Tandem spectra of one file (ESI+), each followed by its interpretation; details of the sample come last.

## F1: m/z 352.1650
72.0810 12 C4H10N+
120.0813 100 C8H10N+
121.0850 6
159.0932 4
188.0694 39 C11H10NO2+ loss of C9H12N2O
205.0965 29 C11H13N2O2+ loss of C9H9NO
206.1014 5
318.1102 4
Best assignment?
[M+H]+ of C20H21N3O3. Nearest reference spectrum H-phe-trp-oh, NC(Cc1ccccc1)C(=O)NC(Cc1c[nH]c2ccccc12)C(=O)O; the fit is partial, so an isomer is as likely.

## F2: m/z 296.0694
93.0313 19 C4H3N3+•
108.0441 53 C6H6NO+ loss of C6H8N2O3S
110.0735 13
132.0671 13 C8H8N2+•
134.0598 100 C8H8NO+ loss of C4H6N2O3S
136.0761 40 C8H10NO+ loss of C4H4N2O3S
188.0836 37
194.0357 20
198.0208 86 C8H8NO3S+ loss of C4H6N2O
296.0685 31 C12H14N3O4S+ (precursor)
Identity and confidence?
Level 3: C12H13N3O4S | [M+H]+ | Acetyl-sulfamethoxazole or isomer | c1cc(S(=O)(=O)Nc2cc(C)on2)ccc1NC(C)=O.

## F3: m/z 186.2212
41.0393 13
57.0703 41 C4H9+ loss of C8H19N
74.0970 19 C4H12N+ loss of C8H16
128.1429 4 C8H18N+ loss of C4H10
130.1591 54 C8H20N+ loss of C4H8
186.2213 100 C12H28N+ (precursor)
What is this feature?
Neutral formula C12H27N ([M+H]+); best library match Tributylamine, SMILES CCCCN(CCCC)CCCC. Regioisomers cannot be ruled out by MS2.

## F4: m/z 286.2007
60.0814 12 C3H10N+
85.0285 100 C4H5O2+
227.1269 8 C12H19O4+ loss of C3H9N
286.2014 14 C15H28NO4+ (precursor)
What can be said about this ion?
The ion is C15H28NO4+. Class: Fatty Acyls.

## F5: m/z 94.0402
40.0183 8 C2H2N+ loss of C2H2N2
51.0232 5
52.0188 24 C3H2N+ loss of CH2N2
65.9653 4
67.0296 100 C3H3N2+ loss of HCN
77.0388 13
94.0401 45 C4H4N3+ (precursor)
Best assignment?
Ion C4H4N3+, likely [M+H]+ of C4H3N3; structure open.
Candidates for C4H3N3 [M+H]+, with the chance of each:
2-(aminomethylidene)propanedinitrile, N#CC(C#N)=CN: 0.08
1H-imidazole-5-carbonitrile, N#Cc1cnc[nH]1: 0.06
not listed: 0.86

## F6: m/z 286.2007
60.0813 13 C3H10N+
85.0285 100 C4H5O2+
97.1011 6 C7H13+ loss of C8H15NO4
227.1270 5 C12H19O4+ loss of C3H9N
286.1999 10 C15H28NO4+ (precursor)
What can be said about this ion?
The ion is C15H28NO4+.

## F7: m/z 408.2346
70.0649 10 C4H8N+
157.1084 11 C6H13N4O+
209.1399 6 C10H17N4O+ loss of C8H13N3O3
224.1362 6
254.1619 8
351.2137 11 C16H27N6O3+ loss of C2H3NO
363.2120 5 C17H27N6O3+ loss of CH3NO
380.2391 78 C17H30N7O3+ loss of CO
381.2357 5
408.2350 100 C18H30N7O4+ (precursor)
Best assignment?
Ion C18H30N7O4+, likely [M+H]+ of C18H29N7O4; structure open.
Candidates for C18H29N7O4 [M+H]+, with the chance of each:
N=C(N)NCCCC1NC(=O)C2CCCN2C(=O)C2CCCN2C(=O)CNC1=O (in silico): 0.14
N=C(N)NCCCC1NC(=O)CNC(=O)C2CCCN2C(=O)C2CCCN2C1=O (in silico): 0.05
not listed: 0.81

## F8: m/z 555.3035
112.0869 3 C5H10N3+
120.0783 3
124.0870 3 C6H10N3+
157.1051 3
371.2058 5 C20H27N4O3+ loss of C7H12N4O2
392.2372 3 C18H30N7O3+ loss of C9H9NO2
408.2346 5 C18H30N7O4+ loss of C9H9NO
527.3073 46 C26H39N8O4+ loss of CO
528.3085 14
555.3014 100 C27H39N8O5+ (precursor)
Annotation?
Ion C27H39N8O5+, likely [M+H]+ of C27H38N8O5; structure open. Class: Carboxylic acids and derivatives.
Candidates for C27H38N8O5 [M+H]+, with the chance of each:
N=C(N)NCCCC1NC(=O)C(Cc2ccccc2)NC(=O)CNC(=O)C2CCCN2C(=O)C2CCCN2C1=O (in silico): 0.07
N=C(N)NCCCC1NC(=O)C2CCCN2C(=O)C(Cc2ccccc2)NC(=O)CNC(=O)C2CCCN2C1=O (in silico): 0.05
N=C(N)NCCCC1NC(=O)C2CCCN2C(=O)CNC(=O)C2CCCN2C(=O)C(Cc2ccccc2)NC1=O (in silico): 0.03
not listed: 0.85

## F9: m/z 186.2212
41.0393 10
57.0701 22 C4H9+ loss of C8H19N
72.0811 2 C4H10N+ loss of C8H18
74.0967 18 C4H12N+ loss of C8H16
128.1423 7 C8H18N+ loss of C4H10
130.1587 48 C8H20N+ loss of C4H8
186.2209 100 C12H28N+ (precursor)
Best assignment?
Putatively Tributylamine (C12H27N, [M+H]+): C(CC)CN(CCCC)CCCC Stereochemistry is not determined.

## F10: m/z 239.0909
55.0182 7 C3H3O+ loss of C9H12O4
91.0540 7 C7H7+ loss of C5H8O5
119.0838 5
133.0645 6 C9H9O+ loss of C3H6O4
147.0799 17 C10H11O+ loss of C2H4O4
165.0538 10 C9H9O3+ loss of C3H6O2
175.0749 5 C11H11O2+ loss of CH2O2 + H2O
179.0692 72 C10H11O3+ loss of C2H4O2
193.0848 100 C11H13O3+ loss of CH2O2
239.0890 5 C12H15O5+ (precursor)
Identity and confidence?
Ion C12H15O5+, likely [M+H]+ of C12H14O5; structure open.
Candidates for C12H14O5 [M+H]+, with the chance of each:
3-carboxy-4-methyl-5-propylene-2-furanpropanoic acid, CC=Cc1oc(CCC(=O)O)c(C(=O)O)c1C: 0.40
3,4-dimethyl-5-carboxyethyl-2-furanacrylic acid, Cc1c(C=CC(=O)O)oc(CCC(=O)O)c1C: 0.05
not listed: 0.55

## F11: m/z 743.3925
70.0642 5 C4H8N+
215.1390 6 C10H19N2O3+
287.1341 100
344.1787 11
400.2159 8
457.2639 11
743.3948 46 C32H55N8O12+ (precursor)
What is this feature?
Ion C32H55N8O12+, likely [M+H]+ of C32H54N8O12; structure open.

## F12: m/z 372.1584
100.1087 9
113.0710 18 C5H9N2O+
129.1030 9
148.0500 14 C7H6N3O+
148.0917 10
176.0810 72 C9H10N3O+ loss of C10H13ClN2
216.1346 12
293.8009 18
340.7997 13
372.1567 100 C19H23ClN5O+ (precursor)
Best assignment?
Trazodone, O=c1n(CCCN2CCN(c3cccc(Cl)c3)CC2)nc2ccccn12; C19H22ClN5O, [M+H]+. No standard was run. Class: Diazinanes.
Candidates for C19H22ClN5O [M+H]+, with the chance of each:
Trazodone, O=c1n(CCCN2CCN(c3cccc(Cl)c3)CC2)nc2ccccn12: 0.93
O=c1n(CCCN2CCN(c3ccc(Cl)cc3)CC2)nc2ccccn12: 0.04
not listed: 0.03

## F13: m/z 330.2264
85.0283 100 C4H5O2+
97.1002 14 C7H13+
149.0210 16
151.1132 18
169.1194 13
178.0943 14
253.1408 15
256.7785 9
294.8966 12
330.2247 25 C17H32NO5+ (precursor)
Which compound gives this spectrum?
Lipid: CAR 10:1;O (C17H31NO5, [M+H]+). Only the carbons, unsaturation and extra oxygens of the chain are known.

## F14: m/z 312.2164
60.0813 25 C3H10N+
67.0552 15
81.0699 13 C6H9+
85.0286 100 C4H5O2+
93.0696 8 C7H9+
123.1170 63 C9H15+ loss of C8H15NO4
151.1122 7 C10H15O+ loss of C7H15NO3
179.0125 5
253.1434 31 C14H21O4+ loss of C3H9N
312.2151 58 C17H30NO4+ (precursor)
What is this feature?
CAR 10:2, C17H29NO4, [M+H]+; acylcarnitine by its class-specific fragments. The chain is known only by its carbons and double bonds.

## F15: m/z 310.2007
60.0816 25
81.0700 8 C6H9+
85.0282 100 C4H5O2+
93.0688 8 C7H9+
121.1016 13 C9H13+ loss of C8H15NO4
251.1261 13 C14H19O4+ loss of C3H9N
310.2006 13 C17H28NO4+ (precursor)
Best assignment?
Fragments are those of a acylcarnitine. Mass fits CAR 10:3, C17H27NO4, as [M+H]+. The chain is known only by its carbons and double bonds.

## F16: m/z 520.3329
45.0343 37
87.0441 6 C4H7O2+
89.0597 100 C4H9O2+
133.0854 75 C6H13O3+
134.0889 6
177.1111 23 C8H17O4+
221.1379 10 C10H21O5+
503.3038 34 C22H47O12+ loss of NH3
504.3093 5
520.3309 7 C22H50NO12+ (precursor)
What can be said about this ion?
[M+NH4]+ of C22H46O12. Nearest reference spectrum undecaethylene glycol, C(COCCOCCOCCOCCOCCO)OCCOCCOCCOCCOCCO; the fit is partial, so an isomer is as likely.

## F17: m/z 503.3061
45.0339 44
87.0439 8 C4H7O2+
89.0601 100 C4H9O2+
131.0713 7
133.0853 46 C6H13O3+
177.1118 14 C8H17O4+
What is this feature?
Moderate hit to undecaethylene glycol, C(COCCO)OCCOCCOCCOCCOCCOCCOCCOCCOCCO; C22H46O12 as [M+H]+. The formula is firmer than the structure. Co-elutes with F16, which gives this ion as a fragment: possibly formed in the source.

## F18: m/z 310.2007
60.0815 17 C3H10N+
79.0538 8 C6H7+
81.0696 11 C6H9+
85.0286 100 C4H5O2+
86.0326 6
121.1012 5 C9H13+ loss of C8H15NO4
144.0994 5
149.0960 11 C10H13O+ loss of C7H15NO3
157.0486 21 C7H9O4+ loss of C10H19N
251.1281 6 C14H19O4+ loss of C3H9N
What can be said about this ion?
Lipid: CAR 10:3 (C17H27NO4, [M+H]+).

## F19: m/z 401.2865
86.0962 13 C5H12N+
112.0873 4 C5H10N3+
158.0921 5 C6H12N3O2+
175.1185 39 C6H15N4O2+
199.1798 13 C11H23N2O+
227.1754 6 C12H23N2O2+ loss of C6H14N4O2
271.1752 10 C12H23N4O3+ loss of C6H14N2O
366.2467 5 C18H32N5O3+ loss of H2O + NH3
384.2573 4 C18H34N5O4+ loss of NH3
401.2856 100 C18H37N6O4+ (precursor)
Identity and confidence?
[M+H]+ of C18H36N6O4: isoleucylleucylarginine, CCC(C)C(N)C(=O)NC(CC(C)C)C(=O)NC(CCCN=C(N)N)C(=O)O, or an isomer much like it.
Candidates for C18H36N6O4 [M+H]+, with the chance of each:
leucylleucylarginine, CC(C)CC(N)C(=O)NC(CC(C)C)C(=O)NC(CCCN=C(N)N)C(=O)O: 0.30
isoleucylleucylarginine, CCC(C)C(N)C(=O)NC(CC(C)C)C(=O)NC(CCCN=C(N)N)C(=O)O: 0.04
leucylisoleucylarginine, CCC(C)C(NC(=O)C(N)CC(C)C)C(=O)NC(CCCN=C(N)N)C(=O)O: 0.03
not listed: 0.63

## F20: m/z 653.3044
166.0595 12
251.1506 40
403.1585 16
437.2287 21
540.2161 10 C25H30N7O7+ loss of C6H11NO
566.2666 17
625.3056 20 C30H41N8O7+ loss of CO
635.2919 37 C31H39N8O7+ loss of H2O
636.2928 11
653.3016 100 C31H41N8O8+ (precursor)
Annotation?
Ion C31H41N8O8+, likely [M+H]+ of C31H40N8O8; structure open.
Candidates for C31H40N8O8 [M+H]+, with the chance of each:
CCC(C)C1NC(=O)C(Cc2cnc[nH]2)NC(=O)C(Cc2c[nH]c3ccccc23)NC(=O)C(CCC(=O)O)NC(=O)C(CO)NC1=O (in silico): 0.11
CC(C)CC1NC(=O)C(Cc2cnc[nH]2)NC(=O)C(Cc2c[nH]c3ccccc23)NC(=O)C(CCC(=O)O)NC(=O)C(CO)NC1=O (in silico): 0.05
not listed: 0.84

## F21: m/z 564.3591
45.0341 36
87.0436 10 C4H7O2+
89.0597 98 C4H9O2+
131.0703 7 C6H11O3+
133.0856 100 C6H13O3+
177.1113 33 C8H17O4+
221.1379 6 C10H21O5+
265.1617 5
547.3297 42 C24H51O13+ loss of NH3
564.3592 14 C24H54NO13+ (precursor)
What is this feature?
Level 3: C24H50O13 | [M+NH4]+ | dodecaethylene glycol or isomer | C(CO)OCCOCCOCCOCCOCCOCCOCCOCCOCCOCCOCCO.

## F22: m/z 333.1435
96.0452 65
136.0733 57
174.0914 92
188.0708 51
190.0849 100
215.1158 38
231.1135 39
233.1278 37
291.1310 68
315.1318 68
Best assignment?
Unknown.

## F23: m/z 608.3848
45.0340 24
87.0439 15 C4H7O2+
89.0599 91 C4H9O2+
133.0857 100 C6H13O3+
177.1117 44 C8H17O4+
221.1382 15 C10H21O5+
265.1621 9
591.3556 72 C26H55O14+ loss of NH3
592.3612 7
608.3835 32 C26H58NO14+ (precursor)
Which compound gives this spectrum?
Tentative: HO-PEG13-OH (C26H54O14, [M+NH4]+), C(O)COCCOCCOCCOCCOCCOCCOCCOCCOCCOCCOCCOCCO, or a close isomer.

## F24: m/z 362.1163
120.0806 10 C8H10N+
149.0708 47 C8H9N2O+
150.0904 63 C9H12NO+
151.0978 29 C9H13NO+•
166.0871 21
168.1005 76 C9H14NO2+ loss of C8H6N2O2S
195.0203 17
214.0529 24 C9H12NO3S+ loss of C8H8N2O
298.1530 57 C17H20N3O2+ loss of O2S
362.1150 100 C17H20N3O4S+ (precursor)
What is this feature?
Tentative: Omeprazole sulfone (C17H19N3O4S, [M+H]+), COc1ccc2[nH]c(S(=O)(=O)Cc3ncc(C)c(OC)c3C)nc2c1, or a close isomer.

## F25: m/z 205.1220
55.0546 17 C4H7+ loss of C9H10O2
91.0537 25 C7H7+ loss of C6H10O2
107.0485 100 C7H7O+ loss of C6H10O
117.0695 60 C9H9+ loss of C4H8O2
118.0777 6
119.0853 18 C9H11+ loss of C4H6O2
131.0842 12 C10H11+ loss of C3H6O2
159.1155 39 C12H15+ loss of CH2O2
163.0752 49 C10H11O2+ loss of C3H6
177.0910 7 C11H13O2+ loss of C2H4
Which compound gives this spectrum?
The ion is C13H17O2+.

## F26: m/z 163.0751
41.0392 8 C3H5+ loss of C7H6O2
68.9414 5
79.0542 8 C6H7+ loss of C4H4O2
91.0542 41 C7H7+ loss of C3H4O2
104.0618 6
107.0486 100 C7H7O+ loss of C3H4O
117.0701 44 C9H9+ loss of CH2O2
118.0772 17 C9H10+•
119.0837 5
133.0630 5
What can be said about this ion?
The ion is C10H11O2+.

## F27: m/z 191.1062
91.0539 15 C7H7+ loss of C5H8O2
107.0489 23 C7H7O+ loss of C5H8O
115.0555 5
117.0698 100 C9H9+ loss of C3H6O2
118.9190 6
119.0842 10 C9H11+ loss of C3H4O2
145.1008 71 C11H13+ loss of CH2O2
163.0801 4
What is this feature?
The ion is C12H15O2+. May be an in-source fragment.

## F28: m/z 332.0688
44.0499 5 C2H6N+
95.0602 100 C5H7N2+
96.0649 4
107.0597 5 C6H7N2+
121.0390 68 C6H5N2O+
136.0874 10 C7H10N3+ loss of C8H4O4S
163.0736 6
164.0813 19 C8H10N3O+ loss of C7H4O3S
242.0352 7
332.0706 5 C15H14N3O4S+ (precursor)
Best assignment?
Level 3: C15H13N3O4S | [M+H]+ | Piroxicam or isomer | CN1C(C(O)=Nc2ccccn2)=C(O)c2ccccc2S1(=O)=O The spectrum does not separate it from COC(=O)Nc1nc2ccc(S(=O)(=O)c3ccccc3)cc2[nH]1.

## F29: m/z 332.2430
60.0810 15 C3H10N+
85.0284 100 C4H5O2+
86.0968 10 C5H12N+
109.0994 7
144.0974 8
153.1255 16
162.1114 5 C7H16NO3+ loss of C10H18O2
255.1578 7 C14H23O4+ loss of C3H11NO
285.7829 7
332.2391 57 C17H34NO5+ (precursor)
Which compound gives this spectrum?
acylcarnitine; CAR 10:0;O; C17H33NO5; [M+H]+.

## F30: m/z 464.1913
203.0694 15 C12H11O3+
288.1582 100 C17H22NO3+ loss of C6H8O6
289.1621 9
464.1899 15 C23H30NO9+ (precursor)
What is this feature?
Ion C23H30NO9+, likely [M+H]+ of C23H29NO9; structure open.
Candidates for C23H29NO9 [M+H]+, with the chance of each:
COc1cc(C=CC=CC(=O)N2CCCCC2)ccc1OC1OC(C(=O)O)C(O)C(O)C1O (in silico): 0.21
COc1ccc(C=CC=CC(=O)N2CCCCC2)cc1OC1OC(C(=O)O)C(O)C(O)C1O (in silico): 0.03
not listed: 0.76

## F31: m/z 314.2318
44.0503 5 C2H6N+
60.0815 6 C3H10N+
69.0707 13
85.0288 100 C4H5O2+
153.1291 9
157.0503 13
164.8700 6
255.1587 27 C14H23O4+ loss of C3H9N
269.1275 6
314.2283 20 C17H32NO4+ (precursor)
Annotation?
[M+H]+ of CAR 10:1, C17H31NO4 (rule-based lipid annotation).

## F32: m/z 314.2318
57.0694 4 C4H9+
60.0812 16 C3H10N+
85.0287 100 C4H5O2+
93.0710 5
190.0872 4
255.1573 5 C14H23O4+ loss of C3H9N
314.2276 15
Annotation?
Lipid: CAR 10:1 (C17H31NO4, [M+H]+). The chain is known only by its carbons and double bonds.

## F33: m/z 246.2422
57.0706 8 C4H9+ loss of C10H23NO2
70.0655 14 C4H8N+ loss of C10H24O2
71.0866 5
88.0753 28 C4H10NO+ loss of C10H22O
106.0865 18 C4H12NO2+ loss of C10H20
128.8724 5
172.8615 17
202.2124 7
228.2302 23 C14H30NO+ loss of H2O
246.2419 100 C14H32NO2+ (precursor)
Which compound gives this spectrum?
The ion is C14H32NO2+.
Candidates, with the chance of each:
2-[decyl(2-hydroxyethyl)amino]ethanol, CCCCCCCCCCN(CCO)CCO as [M+H]+: 0.35
Myristic acid, CCCCCCCCCCCCCC(=O)O as [M+NH4]+: 0.10
not listed: 0.55

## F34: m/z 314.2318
60.0808 14 C3H10N+
85.0283 100 C4H5O2+
144.1030 5
255.1607 5
314.2322 25 C17H32NO4+ (precursor)
Annotation?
The ion is C17H32NO4+. Class: Fatty Acyls.

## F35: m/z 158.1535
41.0390 32 C3H5+ loss of C6H15NO
46.0293 100 CH4NO+ loss of C8H16
57.0699 75 C4H9+ loss of C5H11NO
57.9347 15
72.9863 9
84.9293 5
96.9379 12
98.9606 9
102.0911 39 C5H12NO+ loss of C4H8
158.1514 18
Which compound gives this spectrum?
Ion C9H20NO+, likely [M+H]+ of C9H19NO; structure open.
Candidates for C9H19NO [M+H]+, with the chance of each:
N,N-dibutylformamide, CCCCN(C=O)CCCC: 0.17
N,N-bis(2-methylpropyl)formamide, CC(C)CN(C=O)CC(C)C: 0.06
not listed: 0.77

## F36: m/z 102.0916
41.0389 20 C3H5+ loss of C2H7NO
43.0554 11
46.0291 13 CH4NO+ loss of C4H8
46.0642 14 C2H8N+ loss of C3H4O
58.0652 100 C3H8N+ loss of C2H4O
72.0798 26 C4H10N+ loss of CH2O
72.9375 53
73.9270 10
73.9383 70
74.0962 13 C4H12N+ loss of CO
Annotation?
The ion is C5H12NO+.

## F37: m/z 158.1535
41.0391 36 C3H5+ loss of C6H15NO
46.0291 100 CH4NO+ loss of C8H16
52.9476 5
57.0703 95 C4H9+ loss of C5H11NO
57.9346 25
72.9863 14
96.9376 18
98.9608 24
102.0913 39 C5H12NO+ loss of C4H8
158.1546 12 C9H20NO+ (precursor)
Which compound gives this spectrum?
Ion C9H20NO+, likely [M+H]+ of C9H19NO; structure open.
Candidates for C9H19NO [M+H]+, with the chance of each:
N,N-dibutylformamide, CCCCN(C=O)CCCC: 0.17
N,N-bis(2-methylpropyl)formamide, CC(C)CN(C=O)CC(C)C: 0.06
not listed: 0.77

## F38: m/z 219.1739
55.0540 11 C4H7+ loss of C11H16O
117.0703 34 C9H9+ loss of C6H14O
118.0781 15 C9H10+•
121.0634 24 C8H9O+ loss of C7H14
131.0846 19 C10H11+ loss of C5H12O
159.1158 48 C12H15+ loss of C3H8O
173.0454 11
177.0897 31
203.1436 37 C14H19O+ loss of CH4
219.1730 100 C15H23O+ (precursor)
Best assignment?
The ion is C15H23O+.

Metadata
Organism: Homo sapiens
Mass spectrometer: 6545 Q-TOF LC/MS
Study: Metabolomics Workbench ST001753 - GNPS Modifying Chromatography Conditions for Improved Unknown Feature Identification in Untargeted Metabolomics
Keywords: GNPS
Accession: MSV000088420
